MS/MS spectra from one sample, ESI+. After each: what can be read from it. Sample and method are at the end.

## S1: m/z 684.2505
Low, below 5%	96.9952	149.1333	167.0345 [C8H7O4+]	181.0869	289.2537	317.1003	325.2747	506.7119	515.1735
Mid, 5-20%	97.0286 [C5H5O2+]	275.0909 [C15H15O5+]
Top, above 50% of base peak	221.0807 [C12H13O4+]	335.1126 [C17H19O7+]	353.1229 [C17H21O8+]
ID: C31H42NO16+; most likely C31H38O16 as [M+NH4]+. No structure assigned. Observed at 8.9 min.

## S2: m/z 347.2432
Low, below 5%	55.0548	71.0497 [C4H7O+]	95.0859	131.0857	133.1011 [C10H13+]	145.1009 [C11H13+]	147.1166	163.1117 [C11H15O+]	193.1219	257.1892	297.0758	306.0831
Mid, 5-20%	67.0548 [C5H7+]	81.0703 [C6H9+]	83.0860 [C6H11+]	85.0651 [C5H9O+]	93.0702 [C7H9+]	107.0858 [C8H11+]	109.1013 [C8H13+]	111.0806 [C7H11O+]	121.1013 [C9H13+]	129.0908 [C7H13O2+]	139.1118 [C9H15O+]	149.0961 [C10H13O+]	155.1066 [C9H15O2+]	185.1172 [C10H17O3+]	189.1127 [C9H17O4+]	203.1279 [C10H19O4+]	211.1328	223.1324
High, 20-50%	125.0963 [C8H13O+]	275.2003 [C18H27O2+]	329.2321 [C18H33O5+]	347.2432 [C18H35O6+ precursor]
Top, above 50% of base peak	293.2110 [C18H29O3+]	311.2214 [C18H31O4+]
ID: C18H35O6+; most likely C18H34O6 as [M+H]+. No structure assigned. Observed at 8.8 min.

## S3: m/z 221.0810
Low, below 5%	67.0548	79.0549	81.0702	93.0701 [C7H9+]	95.0856	107.0854 [C8H11+]	109.1013	119.0858 [C9H11+]	121.1011	133.0643	133.1012 [C10H13+]	135.1169	147.0441	147.1169	161.0591	161.1324	162.0673 [C10H10O2+•]	163.0386	163.0754	175.1489	176.0470	177.0544 [C10H9O3+]	178.0624 [C10H10O3+•]	185.1317	188.0464	189.0548 [C11H9O3+]	191.0700 [C11H11O3+]	198.0013	203.1071	203.1430	203.1800
Mid, 5-20%	191.0339 [C10H7O4+]	206.0574 [C11H10O4+•]
High, 20-50%	190.0623 [C11H10O3+•]	193.0860 [C11H13O3+]
Top, above 50% of base peak	221.0808 [C12H13O4+ precursor]
ID: Composition C12H13O4+; not identified further. Likely class: Cinnamic acids and derivatives. Observed at 8.1 min.

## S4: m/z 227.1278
Low, below 5%	55.0184 [C3H3O+]	81.0703	85.0287	93.0702 [C7H9+]	95.0858	97.0653 [C6H9O+]	99.0439	99.0808	100.1124	107.0857 [C8H11+]	114.9614	119.0859 [C9H11+]	131.0853	135.0807	149.0594	177.0545	199.1328	209.1648
Mid, 5-20%	67.0548 [C5H7+]	83.0495 [C5H7O+]	109.1014 [C8H13+]	111.0806 [C7H11O+]	121.1012 [C9H13+]	145.1016 [C11H13+]	147.1166 [C11H15+]	149.0961 [C10H13O+]	167.0703 [C9H11O3+]	173.0962 [C12H13O+]
High, 20-50%	135.1169 [C10H15+]	209.1171 [C12H17O3+]
Top, above 50% of base peak	111.0443 [C6H7O2+]	153.1273 [C10H17O+]	163.1116 [C11H15O+]	181.1223 [C11H17O2+]	191.1068 [C12H15O2+]	227.1274 [C12H19O4+ precursor]
ID: C12H19O4+; most likely C12H18O4 as [M+H]+. No structure assigned. Observed at 8.4 min.

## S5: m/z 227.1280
Low, below 5%	79.0546	81.0703 [C6H9+]	83.0860 [C6H11+]	93.0703 [C7H9+]	99.0444	100.1125	107.0493	107.0859 [C8H11+]	109.1017	119.0858 [C9H11+]	125.0598 [C7H9O2+]	139.0752	167.0700	209.1172 [C12H17O3+]	209.1666
Mid, 5-20%	95.0860 [C7H11+]	121.1014 [C9H13+]	145.1013 [C11H13+]	181.1224 [C11H17O2+]
High, 20-50%	135.1169 [C10H15+]	163.1117 [C11H15O+]
Top, above 50% of base peak	227.1277 [C12H19O4+ precursor]
ID: C12H19O4+; most likely C12H18O4 as [M+H]+. No structure assigned. Observed at 9.4 min.

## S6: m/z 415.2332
Low, below 5%	85.0289 [C4H5O2+]	99.0810 [C6H11O+]	107.0857 [C8H11+]	123.0805 [C8H11O+]	137.0964 [C9H13O+]	151.1480 [C11H19+]	187.0604 [C8H11O5+]	195.0653	205.0707	397.1289	397.3297
Mid, 5-20%	67.9830	95.0860 [C7H11+]	119.0856 [C9H11+]	121.1014 [C9H13+]	127.0392 [C6H7O3+]	133.1011 [C10H13+]
High, 20-50%	109.1015 [C8H13+]	135.1169 [C10H15+]	175.1481 [C13H19+]
Top, above 50% of base peak	193.1588 [C13H21O+]	211.1692 [C13H23O2+]
ID: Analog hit: 3,5,5-Trimethyl-4-[3-(beta-D-glucopyranosyloxy)butyl]-2-cyclohexene-1-one | CC1=CC(=O)CC(C)(C)C1CCC(C)OC1OC(CO)C(O)C(O)C1O | [M+H]+ | delta +42.0106 | +C2H2O. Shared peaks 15, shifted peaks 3. Ion C21H35O8+, neutral C21H34O8. Observed at 8.9 min.

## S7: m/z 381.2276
Low, below 5%	95.0860	107.0855	115.0396	153.1644	219.0221
Mid, 5-20%	145.1010 [C11H13+]	219.1748 [C15H23O+]	345.2076	363.2158	381.2268 [C21H33O6+ precursor]
High, 20-50%	159.1165 [C12H15+]
Top, above 50% of base peak	201.1638 [C15H21+]
ID: Best ion formula, uncertain: C21H33O6+. Observed at 8.1 min.

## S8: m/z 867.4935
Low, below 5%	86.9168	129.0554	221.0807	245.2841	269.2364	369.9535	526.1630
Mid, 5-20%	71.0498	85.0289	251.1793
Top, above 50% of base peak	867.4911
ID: Unassigned. Observed at 8.5 min.

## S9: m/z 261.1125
Low, below 5%	69.0348	161.0596	173.0960	217.1229
Mid, 5-20%	225.0910 [C15H13O2+]
High, 20-50%	175.0754 [C11H11O2+]	215.1066 [C14H15O2+]	261.1118 [C15H17O4+ precursor]
Top, above 50% of base peak	243.1015 [C15H15O3+]
ID: Composition C15H17O4+; not identified further. Observed at 8.8 min.

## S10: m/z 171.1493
Low, below 5%	83.0860 [C6H11+]
Mid, 5-20%	72.0450 [C3H6NO+]
High, 20-50%	89.0714 [C3H9N2O+]
Top, above 50% of base peak	171.1491 [C9H19N2O+ precursor]
ID: C9H19N2O+; most likely C9H18N2O as [M+H]+. No structure assigned. Observed at 8.4 min.
Structure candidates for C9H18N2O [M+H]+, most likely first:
  3-Cyclohexyl-1,1-dimethylurea, CN(C)C(=O)NC1CCCCC1, p=28%
  other, p=72%

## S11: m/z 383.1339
Low, below 5%	68.0899	69.0340 [C4H5O+]	127.0390 [C6H7O3+]	190.0623
Mid, 5-20%	365.1227 [C18H21O8+]	383.1334 [C18H23O9+ precursor]
Top, above 50% of base peak	221.0807 [C12H13O4+]
ID: Composition C18H23O9+; not identified further. Likely class: Cinnamic acids and derivatives. Observed at 9.1 min.

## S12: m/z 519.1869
Low, below 5%	70.9503	71.0497 [C4H7O+]	129.0544 [C6H9O3+]	145.0500	161.0600 [C10H9O2+]	165.0539 [C9H9O3+]	173.0606	175.0752	179.0887	279.1023	295.0975 [C18H15O4+]	301.9851
Mid, 5-20%	85.0287 [C4H5O2+]	163.0754 [C10H11O2+]	177.0545 [C10H9O3+]	191.0697 [C11H11O3+]	203.0700 [C12H11O3+]	217.0857 [C13H13O3+]	221.0815 [C12H13O4+]	261.0904 [C18H13O2+]	277.0853 [C18H13O3+]	289.0852	291.1009 [C19H15O3+]	309.1109	357.0916	414.3353	415.3381	416.3449
High, 20-50%	137.0597 [C8H9O2+]	321.1117 [C20H17O4+]	323.1268	341.1386 [C20H21O5+]
Top, above 50% of base peak	307.0964 [C19H15O4+]	327.1224 [C19H19O5+]	339.1226 [C20H19O5+]	357.1330 [C20H21O6+]
ID: Composition C26H31O11+; not identified further. Observed at 8.1 min.

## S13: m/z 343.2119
Low, below 5%	71.0496 [C4H7O+]	83.0495 [C5H7O+]	97.1013 [C7H13+]	237.1485 [C14H21O3+]
Mid, 5-20%	57.0342 [C3H5O+]	69.0341 [C4H5O+]	95.0496 [C6H7O+]	95.0861 [C7H11+]	97.0653 [C6H9O+]	113.0600 [C6H9O2+]	115.0756 [C6H11O2+]	121.0651 [C8H9O+]	121.1012 [C9H13+]	125.0961 [C8H13O+]	137.0961 [C9H13O+]	139.1117 [C9H15O+]	149.0960 [C10H13O+]	153.0910 [C9H13O2+]	159.0805 [C11H11O+]	167.1071 [C10H15O2+]	169.1217 [C10H17O2+]	189.1118 [C9H17O4+]	217.1211	233.1533 [C15H21O2+]	235.1329	251.1641 [C15H23O3+]	253.1409	271.1691 [C18H23O2+]	343.2128 [C18H31O6+ precursor]
High, 20-50%	139.0754 [C8H11O2+]	157.0859 [C8H13O3+]	181.0496 [C9H9O4+]	289.1795 [C18H25O3+]	307.1904 [C18H27O4+]
Top, above 50% of base peak	185.1172 [C10H17O3+]	325.2008 [C18H29O5+]
ID: Composition C18H31O6+; not identified further. Observed at 9.5 min.

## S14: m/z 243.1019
Low, below 5%	173.0971	187.1111	197.0959 [C14H13O+]	201.0552	201.0911 [C13H13O2+]
Mid, 5-20%	69.0341 [C4H5O+]
High, 20-50%	215.1065 [C14H15O2+]	225.0910 [C15H13O2+]
Top, above 50% of base peak	243.1015 [C15H15O3+ precursor]
ID: Composition C15H15O3+; not identified further. May be an in-source fragment of S9. Observed at 8.8 min.

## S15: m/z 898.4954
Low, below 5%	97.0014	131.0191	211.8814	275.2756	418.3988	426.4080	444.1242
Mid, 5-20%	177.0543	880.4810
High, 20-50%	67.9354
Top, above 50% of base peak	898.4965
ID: Unassigned. Observed at 8.7 min.

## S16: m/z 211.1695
Low, below 5%	55.0550	67.0549	69.0340	71.0498	85.0654	93.0703	97.1015	105.0704	111.0805	113.0965	139.1120	153.1272 [C10H17O+]	165.1638 [C12H21+]
Mid, 5-20%	69.0705 [C5H9+]	81.0703 [C6H9+]	83.0497 [C5H7O+]	83.0860 [C6H11+]	99.0809 [C6H11O+]	107.0859 [C8H11+]	109.0652 [C7H9O+]	121.1013 [C9H13+]	123.0805 [C8H11O+]	123.1168 [C9H15+]	149.1324 [C11H17+]	151.1117 [C10H15O+]	151.1481 [C11H19+]	211.1691 [C13H23O2+ precursor]
High, 20-50%	95.0859 [C7H11+]	119.0857	133.1013 [C10H13+]	137.0961 [C9H13O+]	175.1481 [C13H19+]	193.1587 [C13H21O+]
Top, above 50% of base peak	109.1015 [C8H13+]	135.1169 [C10H15+]
ID: Composition C13H23O2+; not identified further. Observed at 9.3 min.

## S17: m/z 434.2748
Low, below 5%	83.0554	107.0856	127.0853	127.1121	300.1881	346.2812
Mid, 5-20%	71.0497 [C4H7O+]	81.0702 [C6H9+]	105.0699 [C8H9+]	109.1014 [C8H13+]	121.1015 [C9H13+]	125.0961 [C8H13O+]	127.0752 [C7H11O2+]	145.1012 [C11H13+]	147.1166 [C11H15+]	149.1325 [C11H17+]	151.1117 [C10H15O+]	159.1172 [C12H15+]	169.1221 [C10H17O2+]	201.1636 [C15H21+]	255.1955 [C15H27O3+]
High, 20-50%	133.1013 [C10H13+]	167.1426 [C11H19O+]	237.1846 [C15H25O2+]
Top, above 50% of base peak	143.1067 [C8H15O2+]	219.1743 [C15H23O+]
ID: C21H40NO8+; most likely C21H36O8 as [M+NH4]+. No structure assigned. Observed at 8.3 min.

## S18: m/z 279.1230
Low, below 5%	69.0341	149.0238	173.0599 [C11H9O2+]	173.0966 [C12H13O+]	201.0554 [C12H9O3+]	219.0655
Mid, 5-20%	189.1275 [C13H17O+]	225.0910 [C15H13O2+]	233.1174 [C14H17O3+]	279.1235 [C15H19O5+ precursor]
High, 20-50%	175.0753 [C11H11O2+]	215.1066 [C14H15O2+]	217.1222 [C14H17O2+]
Top, above 50% of base peak	243.1013 [C15H15O3+]	261.1119 [C15H17O4+]
ID: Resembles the [M+H]+ spectrum of Scalesin (C=C1C(=O)OC2C1CCC(=C)C1CCC(O)(CO)C12, m/z 265.1434); the precursor differs by +O -H2. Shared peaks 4, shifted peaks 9. That gives C15H18O5 ([M+H]+). Treat the relationship as a lead only. Observed at 8.8 min.

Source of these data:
Species: Solanum
Mass spectrometer: Q Exactive Plus
Study design: Herbarium leaf specimens from 15 Solanum species were profiled by untargeted LC-MS/MS. The design is a survey of species chemistry, with no treatment groups.
Preparation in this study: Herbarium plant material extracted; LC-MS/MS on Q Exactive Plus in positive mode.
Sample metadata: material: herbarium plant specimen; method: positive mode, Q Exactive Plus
Data set: RFA Herbarium Solanum samples 2018
